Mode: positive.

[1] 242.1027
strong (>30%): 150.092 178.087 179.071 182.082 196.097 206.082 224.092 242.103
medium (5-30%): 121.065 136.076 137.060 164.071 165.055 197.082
C11H16NO5+; most likely C11H15NO5 as [M+H]+. No structure assigned. It comes off at 310 s.
Peaks: 242.103: precursor; 224.092: C11H14NO4+; 206.082: C11H12NO3+; 197.082: C10H13O4+; 196.097: C10H14NO3+; 182.082: C9H12NO3+; 179.071: C10H11O3+; 178.087: C10H12NO2+; 165.055: C9H9O3+; 164.071: C9H10NO2+; 150.092: C9H12NO+; 137.060: C8H9O2+; 136.076: C8H10NO+; 121.065: C8H9O+

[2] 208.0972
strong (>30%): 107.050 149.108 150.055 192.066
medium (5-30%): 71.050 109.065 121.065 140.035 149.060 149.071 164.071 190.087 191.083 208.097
Composition C11H14NO3+; not identified further. It comes off at 310 s.
Peaks: 208.097: precursor; 192.066: C10H10NO3+; 190.087: C11H12NO2+; 164.071: C9H10NO2+; 150.055: C8H8NO2+; 149.060: C9H9O2+; 140.035: C6H6NO3+; 121.065: C8H9O+; 109.065: C7H9O+; 107.050: C7H7O+; 71.050: C4H7O+

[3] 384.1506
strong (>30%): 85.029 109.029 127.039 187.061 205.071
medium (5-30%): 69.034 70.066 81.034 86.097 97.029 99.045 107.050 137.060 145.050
C14H26NO11+; most likely C14H22O11 as [M+NH4]+. No structure assigned. It comes off at 311 s.
Peaks: 205.071: C8H13O6+; 187.061: C8H11O5+; 145.050: C6H9O4+; 137.060: C8H9O2+; 127.039: C6H7O3+; 109.029: C6H5O2+; 107.050: C7H7O+; 99.045: C5H7O2+; 97.029: C5H5O2+; 85.029: C4H5O2+; 81.034: C5H5O+; 69.034: C4H5O+

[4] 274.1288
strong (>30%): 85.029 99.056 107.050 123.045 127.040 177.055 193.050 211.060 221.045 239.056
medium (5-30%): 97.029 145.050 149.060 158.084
Composition C12H20NO6+; not identified further. It comes off at 313 s.
Peaks: 193.050: C10H9O4+; 177.055: C10H9O3+; 149.060: C9H9O2+; 145.050: C6H9O4+; 127.040: C6H7O3+; 123.045: C7H7O2+; 107.050: C7H7O+; 97.029: C5H5O2+; 85.029: C4H5O2+

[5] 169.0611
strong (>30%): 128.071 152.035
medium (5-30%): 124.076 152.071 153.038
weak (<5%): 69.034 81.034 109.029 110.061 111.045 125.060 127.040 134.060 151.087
Composition C7H9N2O3+; not identified further. It comes off at 313 s.
Peaks: 152.035: C7H6NO3+; 127.040: C6H7O3+; 111.045: C6H7O2+; 109.029: C6H5O2+

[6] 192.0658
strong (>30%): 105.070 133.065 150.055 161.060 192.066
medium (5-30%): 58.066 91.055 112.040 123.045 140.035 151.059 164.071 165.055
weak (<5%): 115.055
Composition C10H10NO3+; not identified further. It comes off at 314 s.
Peaks: 192.066: precursor; 165.055: C9H9O3+; 164.071: C9H10NO2+; 150.055: C8H8NO2+; 140.035: C6H6NO3+; 133.065: C9H9O+; 123.045: C7H7O2+; 115.055: C9H7+; 112.040: C5H6NO2+; 105.070: C8H9+; 91.055: C7H7+

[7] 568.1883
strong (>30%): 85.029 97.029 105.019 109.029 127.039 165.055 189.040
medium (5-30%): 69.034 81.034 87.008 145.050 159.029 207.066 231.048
C22H34NO16+; most likely C22H30O16 as [M+NH4]+. No structure assigned. Likely class: Organooxygen compounds. It comes off at 315 s.
Peaks: 207.066: C11H11O4+; 189.040: C7H9O6+; 165.055: C9H9O3+; 159.029: C6H7O5+; 145.050: C6H9O4+; 127.039: C6H7O3+; 109.029: C6H5O2+; 105.019: C3H5O4+; 97.029: C5H5O2+; 87.008: C3H3O3+; 85.029: C4H5O2+; 81.034: C5H5O+; 69.034: C4H5O+

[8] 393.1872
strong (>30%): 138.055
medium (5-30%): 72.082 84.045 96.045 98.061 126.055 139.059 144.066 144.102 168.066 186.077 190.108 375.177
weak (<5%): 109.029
C16H29N2O9+; most likely C16H28N2O9 as [M+H]+. No structure assigned. It comes off at 315 s.
Peaks: 190.108: C8H16NO4+; 186.077: C8H12NO4+; 168.066: C8H10NO3+; 144.102: C7H14NO2+; 144.066: C6H10NO3+; 138.055: C7H8NO2+; 126.055: C6H8NO2+; 98.061: C5H8NO+; 96.045: C5H6NO+; 84.045: C4H6NO+; 72.082: C4H10N+
Structure candidates for C16H28N2O9 [M+H]+, most likely first: CC(=O)NC1C(O)OC(CO)C(O)C1OC(C)C(=O)NC(C(=O)O)C(C)C (in silico) 0.10; CC(=O)NC(C=O)C(OC(C)C(=O)NC(C(=O)O)C(C)C)C(O)C(O)CO (in silico) 0.03; other 0.87

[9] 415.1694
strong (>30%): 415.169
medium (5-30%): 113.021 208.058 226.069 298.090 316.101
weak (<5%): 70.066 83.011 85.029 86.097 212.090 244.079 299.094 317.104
C16H28N2NaO9+; most likely C16H28N2O9 as [M+Na]+. No structure assigned. It comes off at 315 s.
Peaks: 415.169: precursor; 316.101: C11H19NNaO8+; 226.069: C8H13NNaO5+; 212.090: C8H15NNaO4+; 208.058: C8H11NNaO4+; 113.021: C3H6NaO3+; 86.097: C5H12N+; 85.029: C4H5O2+; 83.011: C2H4NaO2+; 70.066: C4H8N+
Structure candidates for C16H28N2O9 [M+Na]+, most likely first: CC(=O)NC1C(O)OC(CO)C(O)C1OC(C)C(=O)NC(C(=O)O)C(C)C (in silico) 0.11; CC(=O)NC(C=O)C(OC(C)C(=O)NC(C(=O)O)C(C)C)C(O)C(O)CO (in silico) 0.07; other 0.82

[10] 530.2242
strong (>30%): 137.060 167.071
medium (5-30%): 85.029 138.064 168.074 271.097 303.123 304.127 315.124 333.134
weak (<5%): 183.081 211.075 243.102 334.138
C24H36NO12+; most likely C24H32O12 as [M+NH4]+. No structure assigned. It comes off at 317 s.
Peaks: 303.123: C17H19O5+; 271.097: C16H15O4+; 167.071: C9H11O3+; 137.060: C8H9O2+; 85.029: C4H5O2+

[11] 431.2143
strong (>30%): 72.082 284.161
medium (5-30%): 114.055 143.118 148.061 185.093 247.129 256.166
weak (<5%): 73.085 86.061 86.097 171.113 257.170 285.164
C18H31N4O8+; most likely C18H30N4O8 as [M+H]+. No structure assigned. Likely class: Carboxylic acids and derivatives. It comes off at 318 s.
Peaks: 284.161: C13H22N3O4+; 256.166: C12H22N3O3+; 247.129: C10H19N2O5+; 185.093: C8H13N2O3+; 148.061: C5H10NO4+; 143.118: C7H15N2O+; 114.055: C5H8NO2+; 86.061: C4H8NO+; 72.082: C4H10N+
Structure candidates for C18H30N4O8 [M+H]+, most likely first: CC(=O)NC(C)C(=O)NC(C)C(=O)NC(C(=O)NC(CCC(=O)O)C(=O)O)C(C)C (in silico) 0.19; other 0.81

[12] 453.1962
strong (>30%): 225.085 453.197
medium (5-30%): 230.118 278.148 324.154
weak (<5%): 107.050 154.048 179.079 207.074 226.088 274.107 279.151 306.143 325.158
C18H30N4NaO8+; most likely C18H30N4O8 as [M+Na]+. No structure assigned. It comes off at 319 s.
Peaks: 453.197: precursor; 324.154: C13H23N3NaO5+; 278.148: C12H21N3NaO3+; 274.107: C13H17NNaO4+; 230.118: C14H16NO2+; 154.048: C5H9NNaO3+; 107.050: C7H7O+

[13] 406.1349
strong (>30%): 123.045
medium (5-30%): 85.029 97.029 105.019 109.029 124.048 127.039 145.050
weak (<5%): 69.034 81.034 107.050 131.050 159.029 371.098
C16H24NO11+; most likely C16H20O11 as [M+NH4]+. No structure assigned. Likely class: Organooxygen compounds. It comes off at 319 s.
Peaks: 371.098: C16H19O10+; 159.029: C6H7O5+; 145.050: C6H9O4+; 131.050: C9H7O+; 127.039: C6H7O3+; 123.045: C7H7O2+; 109.029: C6H5O2+; 107.050: C7H7O+; 105.019: C3H5O4+; 97.029: C5H5O2+; 85.029: C4H5O2+; 81.034: C5H5O+; 69.034: C4H5O+

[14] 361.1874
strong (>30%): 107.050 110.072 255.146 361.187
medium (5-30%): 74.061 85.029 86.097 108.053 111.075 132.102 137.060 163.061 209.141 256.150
C18H25N4O4+; most likely C18H24N4O4 as [M+H]+. No structure assigned. Likely class: Carboxylic acids and derivatives. It comes off at 319 s.
Peaks: 361.187: precursor; 255.146: C11H19N4O3+; 209.141: C10H17N4O+; 137.060: C8H9O2+; 132.102: C6H14NO2+; 110.072: C5H8N3+; 107.050: C7H7O+; 86.097: C5H12N+; 85.029: C4H5O2+; 74.061: C3H8NO+

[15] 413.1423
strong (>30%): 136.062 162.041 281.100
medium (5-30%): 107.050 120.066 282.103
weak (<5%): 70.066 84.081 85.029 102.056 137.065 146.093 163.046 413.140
[M+H]+ of N6-Threonylcarbamoyladenosine (C15H20N6O8); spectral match. CC(O)C(NC(=O)Nc1ncnc2c1ncn2C1OC(CO)C(O)C1O)C(=O)O. Class: Nucleosides, nucleotides, and analogues > Purine nucleosides. It comes off at 322 s.
Peaks: 413.140: precursor; 136.062: C5H6N5+ protonated adenine; 120.066: C4H10NO3+ from *NC(C(=O)O)C(C)O; 102.056: C4H8NO2+; 85.029: C4H5O2+

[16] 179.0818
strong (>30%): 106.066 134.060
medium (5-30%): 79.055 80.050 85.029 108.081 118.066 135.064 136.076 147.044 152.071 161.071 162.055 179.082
Composition C9H11N2O2+; not identified further. It comes off at 322 s.
Peaks: 179.082: precursor; 162.055: C9H8NO2+; 161.071: C9H9N2O+; 152.071: C8H10NO2+; 136.076: C8H10NO+; 134.060: C8H8NO+; 118.066: C8H8N+; 108.081: C7H10N+; 106.066: C7H8N+; 85.029: C4H5O2+; 80.050: C5H6N+; 79.055: C6H7+

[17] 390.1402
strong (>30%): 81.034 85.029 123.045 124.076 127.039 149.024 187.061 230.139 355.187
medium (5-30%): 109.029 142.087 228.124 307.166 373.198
Best ion formula, uncertain: C16H24NO10+. It comes off at 322 s.
Peaks: 230.139: C11H20NO4+; 228.124: C11H18NO4+; 187.061: C8H11O5+; 149.024: C8H5O3+; 127.039: C6H7O3+; 123.045: C7H7O2+; 109.029: C6H5O2+; 85.029: C4H5O2+; 81.034: C5H5O+

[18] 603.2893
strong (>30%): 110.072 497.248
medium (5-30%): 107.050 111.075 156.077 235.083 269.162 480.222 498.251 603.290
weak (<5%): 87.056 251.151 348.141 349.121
C27H39N8O8+; most likely C27H38N8O8 as [M+H]+. No structure assigned. Likely class: Polypeptides. It comes off at 323 s.
Peaks: 603.290: precursor; 497.248: C20H33N8O7+; 480.222: C20H30N7O7+; 349.121: C20H17N2O4+; 156.077: C6H10N3O2+; 110.072: C5H8N3+; 107.050: C7H7O+; 87.056: C3H7N2O+

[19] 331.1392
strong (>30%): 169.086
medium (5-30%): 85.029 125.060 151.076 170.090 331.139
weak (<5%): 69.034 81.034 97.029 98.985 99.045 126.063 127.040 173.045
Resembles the [M+H]+ spectrum of 2-methyl-3-[(2S,3R,4S,5S,6R)-3,4,5-trihydroxy-6-(hydroxymethyl)oxan-2-yl]oxypyran-4-one (Cc1occc(=O)c1OC1OC(CO)C(O)C(O)C1O, m/z 289.0918); the precursor differs by +C3H6. So [M+H]+ of C15H22O8. The formula is firmer than the structure. It comes off at 324 s.
Peaks: 331.139: precursor; 169.086: C9H13O3+; 151.076: C9H11O2+; 127.040: C6H7O3+; 97.029: C5H5O2+; 85.029: C4H5O2+; 81.034: C5H5O+; 69.034: C4H5O+

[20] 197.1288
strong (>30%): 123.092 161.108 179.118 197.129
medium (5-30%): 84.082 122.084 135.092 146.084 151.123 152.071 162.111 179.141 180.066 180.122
C10H17N2O2+; most likely C10H16N2O2 as [M+H]+. No structure assigned. It comes off at 325 s.
Peaks: 197.129: precursor; 179.118: C10H15N2O+; 161.108: C10H13N2+; 152.071: C8H10NO2+; 151.123: C9H15N2+; 146.084: C9H10N2+•; 135.092: C8H11N2+; 123.092: C7H11N2+; 122.084: C7H10N2+•; 84.082: C5H10N+

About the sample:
Organism: Cyrtopodium glutiniferum
Acquired on: Q Exactive Plus
Preparation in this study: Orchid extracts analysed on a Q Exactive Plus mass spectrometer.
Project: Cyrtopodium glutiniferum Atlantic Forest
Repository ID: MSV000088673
